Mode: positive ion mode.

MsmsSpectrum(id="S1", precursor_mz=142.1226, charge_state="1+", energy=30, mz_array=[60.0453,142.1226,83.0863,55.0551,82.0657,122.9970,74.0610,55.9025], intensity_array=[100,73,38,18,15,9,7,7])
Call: Ion formula C8H16NO+; adduct and structure open. tR 695 s.
Peak assignments: 142.1226 = C8H16NO+ precursor | 83.0863 = C6H11+ loss of C2H5NO | 82.0657 = C5H8N+ loss of C3H8O | 74.0610 = C3H8NO+ loss of C5H8 | 60.0453 = C2H6NO+ loss of C6H10 | 55.0551 = C4H7+ loss of C4H9NO

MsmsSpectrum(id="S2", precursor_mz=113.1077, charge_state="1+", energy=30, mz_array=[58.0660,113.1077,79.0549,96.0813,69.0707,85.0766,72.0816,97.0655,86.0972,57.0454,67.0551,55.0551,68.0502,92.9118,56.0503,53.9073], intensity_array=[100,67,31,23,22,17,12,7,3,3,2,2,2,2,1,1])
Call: C6H13N2+; most likely C6H12N2 as [M+H]+. No structure assigned. tR 696 s.
Peak assignments: 113.1077 = C6H13N2+ precursor | 96.0813 = C6H10N+ loss of NH3 | 85.0766 = C4H9N2+ loss of C2H4 | 72.0816 = C4H10N+ loss of C2H3N | 69.0707 = C5H9+ loss of CH4N2 | 58.0660 = C3H8N+ loss of C3H5N

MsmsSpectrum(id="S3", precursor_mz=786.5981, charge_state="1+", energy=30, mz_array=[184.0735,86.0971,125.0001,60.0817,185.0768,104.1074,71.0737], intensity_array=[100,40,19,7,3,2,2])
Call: Lipid: PC 36:2 (C44H84NO8P, [M+H]+). Sum composition; the individual chains are not resolved. tR 697 s.
Peak assignments: 184.0735 = C5H15NO4P+ | 125.0001 = C2H6O4P+ | 86.0971 = C5H12N+ | 60.0817 = C3H10N+

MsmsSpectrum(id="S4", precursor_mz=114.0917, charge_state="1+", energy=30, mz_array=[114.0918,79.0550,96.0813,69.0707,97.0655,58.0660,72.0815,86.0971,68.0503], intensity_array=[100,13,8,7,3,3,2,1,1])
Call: [M+H]+ of Caprolactam (C6H11NO); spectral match. O=C1CCCCCN1 Could also be Cyclohexanone oxime (ON=C1CCCCC1). Belongs to Organoheterocyclic compounds / Lactams. tR 698 s.
Peak assignments: 114.0918 = C6H12NO+ precursor | 97.0655 = C6H9O+ loss of NH3 | 96.0813 = C6H10N+ loss of H2O | 86.0971 = C5H12N+ loss of CO | 79.0550 = C6H7+ loss of H2O + NH3 | 72.0815 = C4H10N+ loss of C2H2O | 69.0707 = C5H9+ loss of CH3NO | 68.0503 = C4H6N+ loss of C2H6O

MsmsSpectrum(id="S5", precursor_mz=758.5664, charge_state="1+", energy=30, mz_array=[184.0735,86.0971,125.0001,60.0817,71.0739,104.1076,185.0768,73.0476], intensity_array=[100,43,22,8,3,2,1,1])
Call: PC 34:2, C42H80NO8P, [M+H]+; phosphatidylcholine by its class-specific fragments. Only the total of carbons and double bonds is known. tR 698 s.
Peak assignments: 184.0735 = C5H15NO4P+ | 125.0001 = C2H6O4P+ | 86.0971 = C5H12N+ | 60.0817 = C3H10N+

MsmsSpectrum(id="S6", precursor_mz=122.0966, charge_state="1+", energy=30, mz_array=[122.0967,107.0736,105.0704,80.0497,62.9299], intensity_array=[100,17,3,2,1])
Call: C8H12N+; most likely C8H11N as [M+H]+. No structure assigned. tR 698 s.
Peak assignments: 122.0967 = C8H12N+ precursor | 107.0736 = C7H9N+• | 105.0704 = C8H9+ loss of NH3 | 80.0497 = C5H6N+ loss of C3H6
Structure candidates for C8H11N [M+H]+, most likely first: 3,5-Xylidine, Cc1cc(C)cc(N)c1 (30%) | 3,4-Dimethylaniline, Cc1ccc(N)cc1C (13%) | 2,4-Dimethylaniline, Cc1ccc(N)c(C)c1 (9%) | 2,5-Xylidine, Cc1ccc(C)c(N)c1 (7%) | something else (41%)

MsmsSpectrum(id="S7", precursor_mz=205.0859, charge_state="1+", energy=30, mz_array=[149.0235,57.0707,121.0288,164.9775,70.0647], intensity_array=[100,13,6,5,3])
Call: Ion formula C12H13O3+; adduct and structure open. tR 698 s.
Peak assignments: 149.0235 = C8H5O3+ loss of C4H8 | 121.0288 = C7H5O2+ loss of C5H8O | 57.0707 = C4H9+
Structure candidates for C12H14O4 [M+H-H2O]+, most likely first: Diethyl phthalate, CCOC(=O)c1ccccc1C(=O)OCC (27%) | Monobutyl phthalate, CCCCOC(=O)c1ccccc1C(=O)O (6%) | something else (67%)

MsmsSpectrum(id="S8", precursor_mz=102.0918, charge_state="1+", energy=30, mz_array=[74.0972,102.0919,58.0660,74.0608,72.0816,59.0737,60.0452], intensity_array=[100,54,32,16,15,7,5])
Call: Ion formula C5H12NO+; adduct and structure open. tR 699 s.
Peak assignments: 102.0919 = C5H12NO+ precursor | 74.0972 = C4H12N+ loss of CO | 74.0608 = C3H8NO+ loss of C2H4 | 72.0816 = C4H10N+ loss of CH2O | 60.0452 = C2H6NO+ loss of C3H6 | 58.0660 = C3H8N+ loss of C2H4O

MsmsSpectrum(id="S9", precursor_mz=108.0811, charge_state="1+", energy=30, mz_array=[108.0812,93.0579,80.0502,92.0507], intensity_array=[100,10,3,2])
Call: Ion formula C7H10N+; adduct and structure open. tR 700 s.
Peak assignments: 108.0812 = C7H10N+ precursor | 93.0579 = C6H7N+• | 92.0507 = C6H6N+ loss of CH4 | 80.0502 = C5H6N+ loss of C2H4
Structure candidates for C7H9N [M+H]+, most likely first: 3-ethylpyridine, CCc1cccnc1 (14%) | 4-Methylaniline, Cc1ccc(N)cc1 (9%) | 2,4-Lutidine, Cc1ccnc(C)c1 (8%) | 2,6-Dimethylpyridine, Cc1cccc(C)n1 (7%) | N-Methylaniline, CNc1ccccc1 (5%) | something else (57%)

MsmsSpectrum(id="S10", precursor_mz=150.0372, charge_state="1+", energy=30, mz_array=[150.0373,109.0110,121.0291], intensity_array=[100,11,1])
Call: Ion formula C8H8NS+; adduct and structure open. Class: Benzothiazoles. tR 702 s.
Peak assignments: 150.0373 = C8H8NS+ precursor | 109.0110 = C6H5S+ loss of C2H3N

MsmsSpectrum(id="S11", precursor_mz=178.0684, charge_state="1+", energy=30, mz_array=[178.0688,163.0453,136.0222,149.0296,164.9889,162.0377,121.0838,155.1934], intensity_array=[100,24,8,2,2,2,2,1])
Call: C10H12NS+; most likely C10H11NS as [M+H]+. No structure assigned. tR 702 s.
Peak assignments: 178.0688 = C10H12NS+ precursor | 163.0453 = C9H9NS+• | 162.0377 = C9H8NS+ loss of CH4 | 136.0222 = C7H6NS+ loss of C3H6
Structure candidates for C10H11NS [M+H]+, most likely first: 2-propan-2-yl-1,3-benzothiazole, CC(C)c1nc2ccccc2s1 (7%) | 2-propan-2-ylthieno[2,3-b]pyridine, CC(C)c1cc2cccnc2s1 (4%) | something else (89%)

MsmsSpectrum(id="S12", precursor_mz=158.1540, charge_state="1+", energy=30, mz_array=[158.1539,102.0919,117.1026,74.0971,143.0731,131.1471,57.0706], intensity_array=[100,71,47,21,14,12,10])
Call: Ion formula C9H20NO+; adduct and structure open. tR 702 s.
Peak assignments: 158.1539 = C9H20NO+ precursor | 102.0919 = C5H12NO+ loss of C4H8 | 74.0971 = C4H12N+ loss of C5H8O | 57.0706 = C4H9+

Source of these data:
Sample origin: Homo sapiens
Instrument: Thermo Q Exactive Orbitrap
Sample metadata: method: positive mode, reversed phase; strain: 5637 bladder cancer cell line; material: cultured cells; time: 24 h; sample source: T24 cells; chromatography: Reversed phase; Acquity UPLC HSS T3 (150 x 2.1mm,1.8um)
Study: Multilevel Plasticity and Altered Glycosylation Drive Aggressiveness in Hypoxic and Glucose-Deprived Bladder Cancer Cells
